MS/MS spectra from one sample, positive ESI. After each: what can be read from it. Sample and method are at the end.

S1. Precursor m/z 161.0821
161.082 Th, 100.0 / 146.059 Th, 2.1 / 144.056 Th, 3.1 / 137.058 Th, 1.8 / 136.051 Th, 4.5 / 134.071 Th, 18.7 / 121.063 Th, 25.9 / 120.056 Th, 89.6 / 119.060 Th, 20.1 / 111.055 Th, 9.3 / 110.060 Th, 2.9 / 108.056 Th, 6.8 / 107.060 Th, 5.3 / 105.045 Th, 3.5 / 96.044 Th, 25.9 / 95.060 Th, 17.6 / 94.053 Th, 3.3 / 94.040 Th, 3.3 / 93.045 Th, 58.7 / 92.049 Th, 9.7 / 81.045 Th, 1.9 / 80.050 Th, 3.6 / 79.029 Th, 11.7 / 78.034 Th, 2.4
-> The ion is C8H9N4+. Retention 0.4 min.
Assigned peaks: 161.082 C8H9N4+ precursor | 134.071 C7H8N3+ (HCN lost) | 121.063 C6H7N3+• | 120.056 C6H6N3+ (C2H3N lost) | 119.060 C7H7N2+ (CH2N2 lost) | 108.056 C5H6N3+ (C3H3N lost) | 107.060 C6H7N2+ (C2H2N2 lost) | 95.060 C5H7N2+ (C3H2N2 lost) | 93.045 C5H5N2+ (C3H4N2 lost) | 92.049 C6H6N+ (C2H3N3 lost) | 79.029 C4H3N2+ (C4H6N2 lost)

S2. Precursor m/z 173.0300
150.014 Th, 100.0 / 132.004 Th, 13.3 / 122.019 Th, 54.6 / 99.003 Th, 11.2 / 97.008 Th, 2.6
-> No confident match or formula. Retention 0.6 min.

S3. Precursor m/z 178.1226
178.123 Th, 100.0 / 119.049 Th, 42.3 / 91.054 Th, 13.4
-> The ion is C11H16NO+. Retention 1.2 min.
Assigned peaks: 178.123 C11H16NO+ precursor | 119.049 C8H7O+ (C3H9N lost) | 91.054 C7H7+ (C4H9NO lost)
Candidates for C11H16NO [M]+, with the chance of each: trimethyl(phenacyl)azanium, C[N+](C)(C)CC(=O)c1ccccc1, p=0.31 | other, p=0.69

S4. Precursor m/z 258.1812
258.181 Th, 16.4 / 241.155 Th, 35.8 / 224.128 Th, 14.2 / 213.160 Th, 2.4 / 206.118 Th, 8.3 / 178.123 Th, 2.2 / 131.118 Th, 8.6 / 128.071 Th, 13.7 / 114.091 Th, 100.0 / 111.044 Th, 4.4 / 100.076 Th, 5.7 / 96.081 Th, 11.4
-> C12H24N3O3+; most likely C12H23N3O3 as [M+H]+. No structure assigned. Class: Fatty Acyls. Retention 2.1 min.
Assigned peaks: 258.181 C12H24N3O3+ precursor | 241.155 C12H21N2O3+ (NH3 lost) | 131.118 C6H15N2O+ (C6H9NO2 lost) | 128.071 C6H10NO2+ (C6H14N2O lost) | 114.091 C6H12NO+ (C6H12N2O2 lost) | 111.044 C6H7O2+ (C6H17N3O lost) | 100.076 C5H10NO+ (C7H14N2O2 lost) | 96.081 C6H10N+ (C6H14N2O3 lost)
Candidates for C12H23N3O3 [M+H]+, with the chance of each: NC(=O)CCCCCNC(=O)CCCCC(N)=O (in silico), p=0.18 | other, p=0.82

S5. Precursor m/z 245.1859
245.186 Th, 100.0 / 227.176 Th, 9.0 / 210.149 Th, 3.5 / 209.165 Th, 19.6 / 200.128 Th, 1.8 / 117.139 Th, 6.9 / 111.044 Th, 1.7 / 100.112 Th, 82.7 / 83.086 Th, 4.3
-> C12H25N2O3+; most likely C12H24N2O3 as [M+H]+. No structure assigned. Retention 2.1 min.
Assigned peaks: 245.186 C12H25N2O3+ precursor | 227.176 C12H23N2O2+ (H2O lost) | 210.149 C12H20NO2+ (H2O + NH3 lost) | 209.165 C12H21N2O+ (2 H2O lost) | 117.139 C6H17N2+ (C6H8O3 lost) | 100.112 C6H14N+ (C6H11NO3 lost) | 83.086 C6H11+ (C6H14N2O3 lost)
Candidates for C12H24N2O3 [M+H]+, with the chance of each: 6-(6-aminohexylamino)-6-oxohexanoic acid, NCCCCCCNC(=O)CCCCC(=O)O (in silico), p=0.22 | other, p=0.78

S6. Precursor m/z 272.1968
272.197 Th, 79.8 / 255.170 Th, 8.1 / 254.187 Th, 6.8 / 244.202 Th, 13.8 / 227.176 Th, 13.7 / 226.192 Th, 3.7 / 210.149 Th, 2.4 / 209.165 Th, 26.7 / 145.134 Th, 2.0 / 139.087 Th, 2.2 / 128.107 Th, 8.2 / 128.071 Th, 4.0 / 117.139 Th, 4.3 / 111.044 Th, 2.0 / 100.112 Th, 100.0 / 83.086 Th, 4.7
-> C13H26N3O3+; most likely C13H25N3O3 as [M+H]+. No structure assigned. Retention 2.2 min.
Assigned peaks: 272.197 C13H26N3O3+ precursor | 255.170 C13H23N2O3+ (NH3 lost) | 254.187 C13H24N3O2+ (H2O lost) | 244.202 C12H26N3O2+ (CO lost) | 227.176 C12H23N2O2+ (CH3NO lost) | 209.165 C12H21N2O+ (CH5NO2 lost) | 128.107 C7H14NO+ (C6H12N2O2 lost) | 128.071 C6H10NO2+ (C7H16N2O lost) | 117.139 C6H17N2+ (C7H9NO3 lost) | 100.112 C6H14N+ (C7H12N2O3 lost) | 83.086 C6H11+ (C7H15N3O3 lost)

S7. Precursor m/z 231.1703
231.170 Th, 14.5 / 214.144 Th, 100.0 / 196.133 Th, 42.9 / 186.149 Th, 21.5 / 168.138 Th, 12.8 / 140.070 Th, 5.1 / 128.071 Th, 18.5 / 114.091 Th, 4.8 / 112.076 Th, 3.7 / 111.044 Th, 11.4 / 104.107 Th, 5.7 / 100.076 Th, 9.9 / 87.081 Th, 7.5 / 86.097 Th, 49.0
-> C11H23N2O3+; most likely C11H22N2O3 as [M+H]+. No structure assigned. Class: Fatty Acyls. Retention 2.2 min.
Assigned peaks: 231.170 C11H23N2O3+ precursor | 214.144 C11H20NO3+ (NH3 lost) | 196.133 C11H18NO2+ (H2O + NH3 lost) | 186.149 C10H20NO2+ (CH3NO lost) | 168.138 C10H18NO+ (CH5NO2 lost) | 128.071 C6H10NO2+ (C5H13NO lost) | 114.091 C6H12NO+ (C5H11NO2 lost) | 111.044 C6H7O2+ (C5H16N2O lost) | 104.107 C5H14NO+ (C6H9NO2 lost) | 100.076 C5H10NO+ (C6H13NO2 lost) | 87.081 C5H11O+ (C6H12N2O2 lost) | 86.097 C5H12N+ (C6H11NO3 lost)
Candidates for C11H22N2O3 [M+H]+, with the chance of each: NC(=O)CCCCC(=O)NCCCCCO (in silico), p=0.14 | other, p=0.86

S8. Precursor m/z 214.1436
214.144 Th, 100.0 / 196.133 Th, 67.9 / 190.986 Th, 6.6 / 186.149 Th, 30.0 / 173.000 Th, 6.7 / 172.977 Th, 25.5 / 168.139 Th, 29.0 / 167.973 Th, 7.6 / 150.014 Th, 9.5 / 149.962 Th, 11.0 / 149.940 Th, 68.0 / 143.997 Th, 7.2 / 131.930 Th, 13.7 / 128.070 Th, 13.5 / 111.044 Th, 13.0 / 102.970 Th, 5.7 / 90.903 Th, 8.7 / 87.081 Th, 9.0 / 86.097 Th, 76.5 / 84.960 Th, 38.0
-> The ion is C11H20NO3+. Retention 2.3 min.
Assigned peaks: 214.144 C11H20NO3+ precursor | 196.133 C11H18NO2+ (H2O lost) | 186.149 C10H20NO2+ (CO lost) | 168.139 C10H18NO+ (CH2O2 lost) | 128.070 C6H10NO2+ (C5H10O lost) | 111.044 C6H7O2+ (C5H13NO lost) | 87.081 C5H11O+ (C6H9NO2 lost) | 86.097 C5H12N+ (C6H8O3 lost)
Candidates for C11H21NO4 [M+H-H2O]+, with the chance of each: 6-(5-hydroxypentylamino)-6-oxohexanoic acid, O=C(O)CCCCC(=O)NCCCCCO, p=0.11 | other, p=0.89

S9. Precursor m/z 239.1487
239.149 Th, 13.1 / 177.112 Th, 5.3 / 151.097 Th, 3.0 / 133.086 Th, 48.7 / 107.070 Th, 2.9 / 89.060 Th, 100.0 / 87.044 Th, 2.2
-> The ion is C10H23O6+. Class: Organooxygen compounds. May be an in-source fragment. Retention 2.4 min.
Assigned peaks: 239.149 C10H23O6+ precursor | 177.112 C8H17O4+ (C2H6O2 lost) | 133.086 C6H13O3+ (C4H10O3 lost) | 89.060 C4H9O2+ (C6H14O4 lost)

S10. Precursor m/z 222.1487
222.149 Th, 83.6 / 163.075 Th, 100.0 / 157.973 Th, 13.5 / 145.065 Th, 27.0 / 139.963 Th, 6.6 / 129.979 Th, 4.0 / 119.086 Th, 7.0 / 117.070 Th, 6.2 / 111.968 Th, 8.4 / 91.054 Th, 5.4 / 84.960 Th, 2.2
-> The ion is C13H20NO2+. Retention 2.4 min.
Assigned peaks: 222.149 C13H20NO2+ precursor | 163.075 C10H11O2+ (C3H9N lost) | 145.065 C10H9O+ (C3H11NO lost) | 119.086 C9H11+ (C4H9NO2 lost) | 117.070 C9H9+ (C4H11NO2 lost) | 91.054 C7H7+ (C6H13NO2 lost)

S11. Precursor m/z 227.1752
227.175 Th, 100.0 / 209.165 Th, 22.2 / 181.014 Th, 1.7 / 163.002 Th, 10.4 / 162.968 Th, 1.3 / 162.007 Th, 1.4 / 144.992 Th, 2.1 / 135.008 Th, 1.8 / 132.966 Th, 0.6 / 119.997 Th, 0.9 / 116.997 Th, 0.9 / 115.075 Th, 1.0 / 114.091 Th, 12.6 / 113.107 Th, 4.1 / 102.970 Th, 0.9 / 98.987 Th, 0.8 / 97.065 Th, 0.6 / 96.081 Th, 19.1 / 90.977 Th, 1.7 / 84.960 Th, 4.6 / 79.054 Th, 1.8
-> The ion is C12H23N2O2+. Retention 2.4 min.
Assigned peaks: 227.175 C12H23N2O2+ precursor | 209.165 C12H21N2O+ (H2O lost) | 115.075 C6H11O2+ (C6H12N2 lost) | 114.091 C6H12NO+ (C6H11NO lost) | 113.107 C6H13N2+ (C6H10O2 lost) | 96.081 C6H10N+ (C6H13NO2 lost) | 79.054 C6H7+ (C6H16N2O2 lost)

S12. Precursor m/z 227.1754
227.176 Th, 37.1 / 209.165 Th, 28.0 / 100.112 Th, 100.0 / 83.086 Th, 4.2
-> The ion is C12H23N2O2+. Retention 2.8 min.
Assigned peaks: 227.176 C12H23N2O2+ precursor | 209.165 C12H21N2O+ (H2O lost) | 100.112 C6H14N+ (C6H9NO2 lost) | 83.086 C6H11+ (C6H12N2O2 lost)

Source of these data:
Source given for the study: environmental samples
Mass spectrometer: Q Exactive
Study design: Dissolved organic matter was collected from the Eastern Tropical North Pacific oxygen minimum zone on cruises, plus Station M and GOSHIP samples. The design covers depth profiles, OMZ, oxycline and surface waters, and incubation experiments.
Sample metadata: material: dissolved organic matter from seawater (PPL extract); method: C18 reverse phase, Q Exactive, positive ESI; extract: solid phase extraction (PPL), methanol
Data set: Lab ETNP 2017 and 2018
MassIVE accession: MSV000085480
